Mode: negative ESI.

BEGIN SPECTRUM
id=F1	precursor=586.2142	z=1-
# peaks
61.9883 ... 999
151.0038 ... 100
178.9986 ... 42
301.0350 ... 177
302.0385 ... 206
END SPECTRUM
Formula only (level 4): ion C26H36NO14-; adduct uncertain. Collision energy 27.5.

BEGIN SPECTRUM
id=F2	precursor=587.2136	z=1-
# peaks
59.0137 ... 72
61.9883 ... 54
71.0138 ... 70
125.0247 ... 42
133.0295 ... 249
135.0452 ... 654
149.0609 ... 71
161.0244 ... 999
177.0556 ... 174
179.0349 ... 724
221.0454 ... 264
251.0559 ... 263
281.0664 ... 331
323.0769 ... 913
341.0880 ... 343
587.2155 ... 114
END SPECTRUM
Likely formula C30H36O12 ([M-H]-, ion C30H35O12-). Collision energy 27.5.
Structure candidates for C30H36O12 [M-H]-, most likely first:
- C=C1C(=O)OC2C1CCC(C)(O)C1CC(OC3OC(COC(=O)C=Cc4ccc(O)c(O)c4)C(O)C(O)C3O)=C(C)C21 0.19
- none of these 0.81

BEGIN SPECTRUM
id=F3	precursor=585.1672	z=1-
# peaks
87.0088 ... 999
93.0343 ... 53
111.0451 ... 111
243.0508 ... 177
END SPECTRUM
Tentative composition C22H33O18-. Collision energy 27.5.

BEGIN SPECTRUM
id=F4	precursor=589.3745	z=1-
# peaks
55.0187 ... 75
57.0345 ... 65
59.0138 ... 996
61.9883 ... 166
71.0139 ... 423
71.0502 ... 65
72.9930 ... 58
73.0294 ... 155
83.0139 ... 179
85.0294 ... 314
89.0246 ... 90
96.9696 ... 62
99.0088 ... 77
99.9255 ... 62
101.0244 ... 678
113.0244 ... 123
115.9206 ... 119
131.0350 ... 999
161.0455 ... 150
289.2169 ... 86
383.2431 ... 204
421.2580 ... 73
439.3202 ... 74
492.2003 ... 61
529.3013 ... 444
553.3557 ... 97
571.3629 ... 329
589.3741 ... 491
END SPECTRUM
Composition C34H53O8-; not identified further. Collision energy 27.5.

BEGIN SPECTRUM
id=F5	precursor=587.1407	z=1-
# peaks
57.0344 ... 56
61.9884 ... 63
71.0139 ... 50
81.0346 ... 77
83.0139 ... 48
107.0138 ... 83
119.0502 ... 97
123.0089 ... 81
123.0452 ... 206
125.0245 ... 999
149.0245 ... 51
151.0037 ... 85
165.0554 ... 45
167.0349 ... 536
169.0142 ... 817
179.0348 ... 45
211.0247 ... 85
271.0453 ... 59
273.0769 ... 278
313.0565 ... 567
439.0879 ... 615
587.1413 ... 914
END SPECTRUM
[M-H]- of C28H28O14; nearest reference O=C(OCC1OC(Oc2cc(O)c(C(=O)CCc3ccc(O)cc3)c(O)c2)C(O)C(O)C1O)c1cc(O)c(O)c(O)c1, or a close isomer. Collision energy 27.5.

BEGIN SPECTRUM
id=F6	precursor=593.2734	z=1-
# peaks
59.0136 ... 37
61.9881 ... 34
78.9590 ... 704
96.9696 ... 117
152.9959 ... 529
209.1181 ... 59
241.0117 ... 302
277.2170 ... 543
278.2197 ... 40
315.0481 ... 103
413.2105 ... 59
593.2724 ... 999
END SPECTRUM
Level 3: LPI 18:3 | C27H47O12P | [M-H]-. Double-bond position and branching are not determined. Collision energy 27.5.

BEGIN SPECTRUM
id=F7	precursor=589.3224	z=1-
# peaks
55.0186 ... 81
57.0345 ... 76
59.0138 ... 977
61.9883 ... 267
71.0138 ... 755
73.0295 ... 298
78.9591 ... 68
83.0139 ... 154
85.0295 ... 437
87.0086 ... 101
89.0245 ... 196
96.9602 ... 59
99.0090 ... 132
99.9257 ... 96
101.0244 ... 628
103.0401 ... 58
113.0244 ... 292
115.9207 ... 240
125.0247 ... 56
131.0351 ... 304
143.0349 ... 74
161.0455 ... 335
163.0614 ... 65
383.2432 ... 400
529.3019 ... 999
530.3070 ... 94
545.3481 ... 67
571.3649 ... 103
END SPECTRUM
Composition C29H49O12-; not identified further. Collision energy 27.5.

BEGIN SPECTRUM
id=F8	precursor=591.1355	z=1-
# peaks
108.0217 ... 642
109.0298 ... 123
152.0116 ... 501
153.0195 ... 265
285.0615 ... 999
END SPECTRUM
Tentative composition C27H27O15-. Collision energy 27.5.

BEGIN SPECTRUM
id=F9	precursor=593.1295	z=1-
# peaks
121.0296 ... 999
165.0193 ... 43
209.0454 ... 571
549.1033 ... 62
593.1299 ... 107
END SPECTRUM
Likely formula C30H26O13 ([M-H]-, ion C30H25O13-). Collision energy 27.5.
Structure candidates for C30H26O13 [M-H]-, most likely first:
- O=C(O)c1ccc(C(=O)OCCOC(=O)c2ccc(C(=O)OCCOC(=O)c3ccc(C(=O)OCCO)cc3)cc2)cc1 0.29
- none of these 0.71

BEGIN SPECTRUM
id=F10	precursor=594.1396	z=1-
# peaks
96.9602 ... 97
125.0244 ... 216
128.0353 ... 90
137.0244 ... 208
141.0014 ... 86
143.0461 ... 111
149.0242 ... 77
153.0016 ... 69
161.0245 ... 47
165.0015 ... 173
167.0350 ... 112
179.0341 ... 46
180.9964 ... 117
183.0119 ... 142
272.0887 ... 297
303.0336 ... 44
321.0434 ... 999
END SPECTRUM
Composition C25H28N3O12S-; not identified further. Likely class: Carboxylic acids and derivatives. Collision energy 27.5.

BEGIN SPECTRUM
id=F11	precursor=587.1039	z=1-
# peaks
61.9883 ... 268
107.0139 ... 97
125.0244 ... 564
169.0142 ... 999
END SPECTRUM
Composition C27H23O15-; not identified further. Collision energy 27.5.

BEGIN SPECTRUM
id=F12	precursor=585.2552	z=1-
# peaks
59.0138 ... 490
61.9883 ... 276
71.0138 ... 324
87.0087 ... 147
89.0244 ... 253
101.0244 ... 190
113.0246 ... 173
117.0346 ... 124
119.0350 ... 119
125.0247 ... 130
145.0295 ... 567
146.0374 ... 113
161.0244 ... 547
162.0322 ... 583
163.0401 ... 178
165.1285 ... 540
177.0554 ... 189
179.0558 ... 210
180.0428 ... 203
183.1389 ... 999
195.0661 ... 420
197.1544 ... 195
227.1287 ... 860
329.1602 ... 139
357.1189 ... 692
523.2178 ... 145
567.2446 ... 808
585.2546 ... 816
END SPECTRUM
Composition C28H41O13-; not identified further. Likely class: Saccharolipids. Collision energy 27.5.

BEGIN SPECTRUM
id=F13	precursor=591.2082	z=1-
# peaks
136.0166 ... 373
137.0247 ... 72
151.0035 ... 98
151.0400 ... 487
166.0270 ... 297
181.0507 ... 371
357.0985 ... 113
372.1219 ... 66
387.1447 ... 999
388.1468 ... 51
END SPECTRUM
Likely formula C29H36O13 ([M-H]-, ion C29H35O13-). Collision energy 27.5.

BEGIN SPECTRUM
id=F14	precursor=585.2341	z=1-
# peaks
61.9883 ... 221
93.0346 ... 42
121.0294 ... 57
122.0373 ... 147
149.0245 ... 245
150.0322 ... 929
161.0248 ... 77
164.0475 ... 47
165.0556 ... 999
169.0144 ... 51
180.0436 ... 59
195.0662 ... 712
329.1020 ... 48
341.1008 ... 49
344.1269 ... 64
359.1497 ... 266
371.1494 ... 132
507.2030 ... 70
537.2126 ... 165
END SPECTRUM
Composition C31H37O11-; not identified further. Collision energy 27.5.

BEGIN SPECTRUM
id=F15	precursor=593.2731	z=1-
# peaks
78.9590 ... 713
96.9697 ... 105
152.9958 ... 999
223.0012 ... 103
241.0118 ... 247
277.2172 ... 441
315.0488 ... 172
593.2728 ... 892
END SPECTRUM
lysophosphatidylinositol; LPI 18:3; C27H47O12P; [M-H]-. Collision energy 27.5.

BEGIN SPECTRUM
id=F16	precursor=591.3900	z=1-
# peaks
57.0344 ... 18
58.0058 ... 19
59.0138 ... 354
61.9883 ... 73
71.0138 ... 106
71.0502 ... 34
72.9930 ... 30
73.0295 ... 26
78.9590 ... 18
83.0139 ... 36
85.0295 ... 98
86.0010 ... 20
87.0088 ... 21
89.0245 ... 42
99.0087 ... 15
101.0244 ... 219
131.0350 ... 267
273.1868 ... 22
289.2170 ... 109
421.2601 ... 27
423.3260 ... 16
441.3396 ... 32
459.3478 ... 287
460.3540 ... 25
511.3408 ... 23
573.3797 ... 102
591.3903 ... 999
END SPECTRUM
Composition C34H55O8-; not identified further. Collision energy 27.5.

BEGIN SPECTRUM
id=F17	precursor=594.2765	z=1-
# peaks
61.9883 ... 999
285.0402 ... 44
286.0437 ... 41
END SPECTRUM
Precursor ion composition C26H44NO14-; no structure assigned. Collision energy 27.5.

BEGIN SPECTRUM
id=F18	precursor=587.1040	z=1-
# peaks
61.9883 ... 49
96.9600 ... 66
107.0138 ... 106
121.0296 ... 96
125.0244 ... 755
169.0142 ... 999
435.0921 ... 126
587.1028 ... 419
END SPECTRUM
Likely formula C27H24O15 ([M-H]-, ion C27H23O15-). Collision energy 27.5.

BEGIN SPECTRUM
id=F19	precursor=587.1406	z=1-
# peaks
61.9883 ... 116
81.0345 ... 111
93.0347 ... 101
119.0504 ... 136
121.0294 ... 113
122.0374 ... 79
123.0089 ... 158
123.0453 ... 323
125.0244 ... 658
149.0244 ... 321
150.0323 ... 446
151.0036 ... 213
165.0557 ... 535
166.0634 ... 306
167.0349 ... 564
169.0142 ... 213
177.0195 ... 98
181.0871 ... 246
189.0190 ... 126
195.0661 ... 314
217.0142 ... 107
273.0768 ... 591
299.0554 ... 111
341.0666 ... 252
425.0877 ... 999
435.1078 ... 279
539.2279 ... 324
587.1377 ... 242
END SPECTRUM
Composition C28H27O14-; not identified further. Collision energy 27.5.

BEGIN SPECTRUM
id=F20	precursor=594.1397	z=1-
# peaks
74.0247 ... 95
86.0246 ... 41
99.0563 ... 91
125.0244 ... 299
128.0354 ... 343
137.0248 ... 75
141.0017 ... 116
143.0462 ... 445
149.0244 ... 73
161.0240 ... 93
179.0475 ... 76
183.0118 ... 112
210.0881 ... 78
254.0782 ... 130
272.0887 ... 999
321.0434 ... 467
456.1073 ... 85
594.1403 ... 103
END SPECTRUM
Composition C25H28N3O12S-; not identified further. Collision energy 27.5.

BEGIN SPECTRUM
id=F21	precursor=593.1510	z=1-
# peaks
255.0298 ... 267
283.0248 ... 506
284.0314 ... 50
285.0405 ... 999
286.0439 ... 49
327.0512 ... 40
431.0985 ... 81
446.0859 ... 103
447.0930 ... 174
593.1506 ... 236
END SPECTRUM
Tentative: Kaempferol-3-O-glucoside-7-O-rhamnoside (C27H30O15, [M-H]-), CC1OC(Oc2cc(O)c3c(=O)c(OC4OC(CO)C(O)C(O)C4O)c(-c4ccc(O)cc4)oc3c2)C(O)C(O)C1O, or a close isomer. Collision energy 27.5.

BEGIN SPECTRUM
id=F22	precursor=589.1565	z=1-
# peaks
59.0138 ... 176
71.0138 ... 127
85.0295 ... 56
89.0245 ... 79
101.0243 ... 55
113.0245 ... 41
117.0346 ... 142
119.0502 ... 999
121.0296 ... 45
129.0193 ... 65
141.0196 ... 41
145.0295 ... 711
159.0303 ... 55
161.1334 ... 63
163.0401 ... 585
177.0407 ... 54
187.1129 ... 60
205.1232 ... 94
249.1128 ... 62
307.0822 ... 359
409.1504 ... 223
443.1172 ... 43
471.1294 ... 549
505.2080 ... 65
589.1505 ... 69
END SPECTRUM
Likely formula C28H30O14 ([M-H]-, ion C28H29O14-). Collision energy 27.5.

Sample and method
Source given for the study: Rosa multiflora
Instrument: Q Exactive
Title: Reference metabolome of Rosa multiflora, several tissues, redundant spectra removed
